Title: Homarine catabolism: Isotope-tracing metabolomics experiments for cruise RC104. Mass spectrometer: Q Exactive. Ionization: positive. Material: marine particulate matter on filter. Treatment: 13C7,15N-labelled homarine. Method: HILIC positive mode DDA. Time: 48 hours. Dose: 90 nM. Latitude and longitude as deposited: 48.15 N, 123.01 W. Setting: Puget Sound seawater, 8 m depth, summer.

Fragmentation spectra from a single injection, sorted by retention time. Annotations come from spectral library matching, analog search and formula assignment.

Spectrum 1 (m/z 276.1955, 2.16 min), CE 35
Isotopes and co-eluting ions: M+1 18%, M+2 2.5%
strong (>30%): 234.1853 [C15H24NO+ (loss of C2H2O)] 276.1957 [C17H26NO2+ precursor]
medium (5-30%): 161.0963 [C11H13O+] 233.1901 [C16H25O+ (loss of HNCO)] 57.0707 [C4H9+] 177.1275 [C12H17O+ (loss of C5H9NO)] 217.1587 [C15H21O+ (loss of C2H5NO)] 220.1332 [C13H18NO2+ (loss of C4H8)]
weak (<5%): 259.1692 [C17H23O2+ (loss of NH3)] 203.1068 [C13H15O2+ (loss of C4H11N)] 163.1118
Ion formula C17H26NO2+; adduct and structure open. Confidence 0.93.
Ranked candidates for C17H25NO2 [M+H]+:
- CC(C)(C)c1cc(C2CC(=O)N2)cc(C(C)(C)C)c1O (in silico) (10%)
- 3-(3,5-ditert-butyl-2-hydroxyphenyl)prop-2-enamide, CC(C)(C)c1cc(C=CC(N)=O)c(O)c(C(C)(C)C)c1 (3%)
- other (87%)

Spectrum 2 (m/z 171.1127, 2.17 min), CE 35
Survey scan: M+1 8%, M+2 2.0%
strong (>30%): 171.1128 [C8H15N2O2+ precursor] 125.1075 [C7H13N2+ (loss of CH2O2)]
medium (5-30%): 89.0715 [C3H9N2O+ (loss of C5H6O)]
weak (<5%): 72.0451 [C3H6NO+ (loss of C5H9NO)] 83.0862 154.0864
Likely formula C8H14N2O2 ([M+H]+, ion C8H15N2O2+). Confidence 0.85.

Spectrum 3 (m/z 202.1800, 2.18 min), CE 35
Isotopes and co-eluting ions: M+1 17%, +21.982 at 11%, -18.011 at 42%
strong (>30%): 202.1802 [C11H24NO2+ precursor] 102.0918 [C5H12NO+]
medium (5-30%): 62.0608 [C2H8NO+]
weak (<5%): 85.0654 [C5H9O+] 123.1169 [C9H15+ (loss of C2H9NO2)] 146.1176 [C7H16NO2+ (loss of C4H8)] 57.0706 81.0703 [C6H9+]
[M+H]+ of 4-Hydroxy-1-(2-hydroxyethyl)-2,2,6,6-tetramethylpiperidine (C11H23NO2); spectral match. CC1(C)CC(O)CC(C)(C)N1CCO Isomers are not excluded.

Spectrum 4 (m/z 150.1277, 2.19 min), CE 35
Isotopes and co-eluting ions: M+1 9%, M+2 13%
strong (>30%): 150.1277 [C10H16N+ precursor]
weak (<5%): 135.1044 [C9H13N+•] 121.0889 [C8H11N+•]
Ion formula C10H16N+; adduct and structure open. Confidence 1.00.

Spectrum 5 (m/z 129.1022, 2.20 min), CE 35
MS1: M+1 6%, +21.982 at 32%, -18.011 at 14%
strong (>30%): 129.1024 [C6H13N2O+ precursor] 86.0970 [C5H12N+ (loss of HNCO)] 112.0760 [C6H10NO+ (loss of NH3)]
medium (5-30%): 69.0706 [C5H9+ (loss of CH4N2O)]
weak (<5%): 101.0602
Ion formula C6H13N2O+; adduct and structure open. Confidence 1.00.
Ranked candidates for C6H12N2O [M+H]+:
- piperidine-1-carboxamide, NC(=O)N1CCCCC1 (12%)
- other (88%)

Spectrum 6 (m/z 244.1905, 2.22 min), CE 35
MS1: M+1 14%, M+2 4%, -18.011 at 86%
strong (>30%): 226.1800 [C13H24NO2+ (loss of H2O)]
medium (5-30%): 180.1747 [C12H22N+ (loss of CH2O2 + H2O)] 163.1481 [C12H19+ (loss of CH7NO3)] 83.0861 [C6H11+] 81.0705 [C6H9+] 95.0860 [C7H11+] 121.1014 [C9H13+] 107.0859 [C8H11+] 97.1016 [C7H13+]
weak (<5%): 181.1585 [C12H21O+ (loss of CH5NO2)] 198.1855 57.0707 69.0706 67.0550 93.0704
Likely formula C13H25NO3 ([M+H]+, ion C13H26NO3+). Likely class: Fatty Acyls. Confidence 0.99.
Ranked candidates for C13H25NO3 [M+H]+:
- 13-amino-13-oxotridecanoic acid, NC(=O)CCCCCCCCCCCC(=O)O (in silico) (21%)
- other (79%)

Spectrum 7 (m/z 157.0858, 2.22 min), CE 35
strong (>30%): 129.0547 [C6H9O3+ (loss of C2H4)] 83.0497 [C5H7O+ (loss of C3H6O2)] 98.0969 101.0601 [C5H9O2+ (loss of C3H4O)] 111.0444 [C6H7O2+ (loss of C2H6O)] 112.1124 55.0550 [C4H7+]
medium (5-30%): 129.0911 [C7H13O2+ (loss of CO)] 115.9644 129.0700 133.9745 95.0497 [C6H7O+ (loss of C2H6O2)] 142.0777 97.0652 [C6H9O+ (loss of C2H4O2)] 111.0807 [C7H11O+ (loss of CH2O2)] 83.0861 [C6H11+ (loss of C2H2O3)] 157.0848 [C8H13O3+ precursor] 141.0003 74.9382 86.0972 92.9486 81.0704 [C6H9+ (loss of C2H4O3)] 59.0499 [C3H7O+ (loss of C5H6O2)]
weak (<5%): 139.0752 [C8H11O2+ (loss of H2O)] 105.0452 69.0706 [C5H9+ (loss of C3H4O3)] 121.1012 98.0685 59.0693 128.0620 112.0757
Ion formula C8H13O3+; adduct and structure open. Confidence 0.98.

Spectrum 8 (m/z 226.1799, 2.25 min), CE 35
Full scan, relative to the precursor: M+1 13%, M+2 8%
strong (>30%): 226.1799 [C13H24NO2+ precursor] 180.1746 [C12H22N+ (loss of CH2O2)]
medium (5-30%): 163.1481 [C12H19+ (loss of CH5NO2)] 83.0861 [C6H11+] 81.0705 [C6H9+] 95.0860 [C7H11+] 97.1016 [C7H13+] 107.0859 [C8H11+] 121.1013 [C9H13+] 69.0706 [C5H9+] 198.1853 [C12H24NO+ (loss of CO)] 67.0550 [C5H7+] 93.0704 [C7H9+] 55.0550 [C4H7+] 181.1587 [C12H21O+ (loss of CH3NO)] 57.0707 [C4H9+] 173.1327 [C13H17+ (loss of 2 H2O + NH3)]
weak (<5%): 124.1122 [C8H14N+] 97.0652 [C6H9O+] 111.0807 [C7H11O+] 79.0548 [C6H7+] 114.0914 [C6H12NO+] 100.0761 [C5H10NO+] 208.1691 125.0965 [C8H13O+] 110.0967 [C7H12N+] 109.1014 [C8H13+] 71.0862 [C5H11+] 86.0606 [C4H8NO+] 131.0854 [C10H11+ (loss of C3H13NO2)] 96.0811 [C6H10N+] 138.1276 [C9H16N+ (loss of C4H8O2)] 209.1535 [C13H21O2+ (loss of NH3)] 84.0813 [C5H10N+] 72.0814 [C4H10N+] 85.0652 [C5H9O+]
Ion formula C13H24NO2+; adduct and structure open. Confidence 1.00.

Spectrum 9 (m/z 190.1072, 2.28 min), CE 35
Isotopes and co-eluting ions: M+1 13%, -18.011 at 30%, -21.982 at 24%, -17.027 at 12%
strong (>30%): 116.0709 [C5H10NO2+ (loss of C3H6O2)] 98.0605 [C5H8NO+ (loss of C3H8O3)] 190.1073 [C8H16NO4+ precursor]
medium (5-30%): 149.0234
weak (<5%): 70.0657
Ion formula C8H16NO4+; adduct and structure open. Confidence 1.00.

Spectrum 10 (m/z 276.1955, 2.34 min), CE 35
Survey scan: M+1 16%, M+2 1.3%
strong (>30%): 234.1852 [C15H24NO+ (loss of C2H2O)] 276.1956 [C17H26NO2+ precursor]
medium (5-30%): 233.1900 [C16H25O+ (loss of HNCO)] 57.0707 [C4H9+] 161.0962 [C11H13O+] 177.1275 [C12H17O+ (loss of C5H9NO)] 217.1587 [C15H21O+ (loss of C2H5NO)] 220.1332 [C13H18NO2+ (loss of C4H8)] 259.1690 [C17H23O2+ (loss of NH3)]
weak (<5%): 203.1069 178.1227
Ion formula C17H26NO2+; adduct and structure open. Confidence 0.93.

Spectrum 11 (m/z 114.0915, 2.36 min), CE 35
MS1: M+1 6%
strong (>30%): 114.0916 [C6H12NO+ precursor]
medium (5-30%): 79.0549 [C6H7+ (loss of H2O + NH3)] 96.0812 [C6H10N+ (loss of H2O)]
weak (<5%): 69.0706 [C5H9+ (loss of CH3NO)] 97.0653 [C6H9O+ (loss of NH3)] 86.0970 [C5H12N+ (loss of CO)] 68.0501 [C4H6N+ (loss of C2H6O)] 71.0862 [C5H11+ (loss of HNCO)] 72.0814 [C4H10N+ (loss of C2H2O)]
Putatively Caprolactam (C6H11NO, [M+H]+): O=C1CCCCCN1

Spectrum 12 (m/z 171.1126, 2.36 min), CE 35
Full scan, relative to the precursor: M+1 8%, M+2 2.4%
strong (>30%): 171.1127 [C8H15N2O2+ precursor] 125.1075 [C7H13N2+ (loss of CH2O2)]
medium (5-30%): 89.0715 [C3H9N2O+ (loss of C5H6O)]
weak (<5%): 72.0815 [C4H10N+ (loss of C4H5NO2)] 72.0451 [C3H6NO+ (loss of C5H9NO)] 154.0864 83.0862
Ion formula C8H15N2O2+; adduct and structure open. Confidence 1.00.

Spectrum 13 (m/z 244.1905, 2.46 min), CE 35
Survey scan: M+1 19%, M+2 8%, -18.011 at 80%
strong (>30%): 226.1800 [C13H24NO2+ (loss of H2O)]
medium (5-30%): 180.1746 [C12H22N+ (loss of CH2O2 + H2O)] 114.0916 [C6H12NO+] 62.0608 [C2H8NO+] 226.1070 97.1016 [C7H13+] 81.0705 [C6H9+] 163.1483 [C12H19+ (loss of CH7NO3)] 95.0860 [C7H11+] 71.0862 [C5H11+] 165.0899 83.0862 [C6H11+] 57.0707 [C4H9+] 226.9815 86.0970 [C5H12N+] 69.0705 [C5H9+] 91.0547 [C7H7+] 131.0856 [C10H11+] 97.0652 [C6H9O+] 198.1127 93.0704 [C7H9+] 67.0548 [C5H7+] 122.0840 107.0859 [C8H11+] 173.1324 [C13H17+ (loss of H9NO3)] 55.0550 [C4H7+] 198.1852 [C12H24NO+ (loss of CH2O2)] 117.0702 [C9H9+] 216.1383 70.0660 [C4H8N+]
weak (<5%): 137.1319 [C10H17+] 114.9323 112.0758 [C6H10NO+] 85.1018 [C6H13+] 180.1384 [C11H18NO+ (loss of C2H8O2)] 196.1114
Ion formula C13H26NO3+; adduct and structure open. Confidence 0.94.

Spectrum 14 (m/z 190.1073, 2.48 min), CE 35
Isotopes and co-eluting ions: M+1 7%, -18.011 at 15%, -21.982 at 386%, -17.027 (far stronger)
strong (>30%): 116.0709 [C5H10NO2+ (loss of C3H6O2)] 190.1074 [C8H16NO4+ precursor] 98.0605 [C5H8NO+ (loss of C3H8O3)]
weak (<5%): 70.0659 [C4H8N+] 149.0234
Ion formula C8H16NO4+; adduct and structure open. Confidence 1.00.

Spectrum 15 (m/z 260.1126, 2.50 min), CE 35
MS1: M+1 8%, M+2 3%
strong (>30%): 260.1127 [C11H18NO6+ precursor]
medium (5-30%): 214.1073 [C10H16NO4+ (loss of CH2O2)] 152.0706 [C8H10NO2+] 182.0812 [C9H12NO3+ (loss of C2H6O3)] 154.0863 [C8H12NO2+] 224.0917 [C11H14NO4+ (loss of 2 H2O)] 72.0815 [C4H10N+] 160.0968 [C7H14NO3+] 200.0918 [C9H14NO4+ (loss of C2H4O2)]
weak (<5%): 122.0602 [C7H8NO+] 136.0758 [C8H10NO+] 164.0707 [C9H10NO2+ (loss of C2H8O4)] 186.0758 [C8H12NO4+ (loss of C3H6O2)] 217.0491 94.0656 [C6H8N+] 212.0914 [C10H14NO4+ (loss of CH4O2)] 124.0757 [C7H10NO+] 150.0548 [C8H8NO2+] 125.0598 [C7H9O2+] 100.0760 [C5H10NO+] 210.0760 [C10H12NO4+ (loss of CH6O2)] 168.0657 [C8H10NO3+ (loss of C3H8O3)] 86.0969 [C5H12N+] 242.1019 90.0554 [C3H8NO2+] 183.0890 [C9H13NO3+•] 130.0863 [C6H12NO2+] 180.0653 [C9H10NO3+ (loss of C2H8O3)] 214.0705 245.0890 209.0686 98.0603 [C5H8NO+] 184.0971 [C9H14NO3+ (loss of C2H4O3)] 85.0291 [C4H5O2+] 106.0653 [C7H8N+] 126.0550 [C6H8NO2+]
Likely formula C11H17NO6 ([M+H]+, ion C11H18NO6+). Confidence 0.96.

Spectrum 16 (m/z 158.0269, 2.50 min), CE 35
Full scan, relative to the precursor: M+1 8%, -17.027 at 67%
strong (>30%): 95.0496 [C6H7O+ (loss of HNOS)] 141.0004 [C6H5O2S+ (loss of NH3)] 105.0451
medium (5-30%): 53.0394 [C4H5+]
weak (<5%): 95.0860 77.0392 [C6H5+ (loss of H3NO2S)] 72.0815
Ion formula C6H8NO2S+; adduct and structure open. Confidence 1.00.

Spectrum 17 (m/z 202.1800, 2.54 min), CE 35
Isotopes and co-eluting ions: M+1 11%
strong (>30%): 202.1802 [C11H24NO2+ precursor] 102.0918 [C5H12NO+]
medium (5-30%): 62.0608 [C2H8NO+]
weak (<5%): 85.0654 [C5H9O+] 123.1171 [C9H15+ (loss of C2H9NO2)] 146.1175 [C7H16NO2+ (loss of C4H8)]
Level 2: 4-Hydroxy-1-(2-hydroxyethyl)-2,2,6,6-tetramethylpiperidine | C11H23NO2 | [M+H]+ | CC1(C)CC(O)CC(C)(C)N1CCO

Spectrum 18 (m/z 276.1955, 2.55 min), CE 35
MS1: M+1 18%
strong (>30%): 234.1850 [C15H24NO+ (loss of C2H2O)] 276.1955 [C17H26NO2+ precursor]
medium (5-30%): 57.0706 [C4H9+] 233.1898 [C16H25O+ (loss of HNCO)] 161.0960 [C11H13O+] 177.1273 [C12H17O+ (loss of C5H9NO)] 217.1585 [C15H21O+ (loss of C2H5NO)] 220.1331 [C13H18NO2+ (loss of C4H8)]
weak (<5%): 259.1690 [C17H23O2+ (loss of NH3)] 203.1065 [C13H15O2+ (loss of C4H11N)]
Ion formula C17H26NO2+; adduct and structure open. Confidence 0.93.
Ranked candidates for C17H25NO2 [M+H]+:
- CC(C)(C)c1cc(C2CC(=O)N2)cc(C(C)(C)C)c1O (in silico) (10%)
- 3-(3,5-ditert-butyl-2-hydroxyphenyl)prop-2-enamide, CC(C)(C)c1cc(C=CC(N)=O)c(O)c(C(C)(C)C)c1 (3%)
- other (87%)
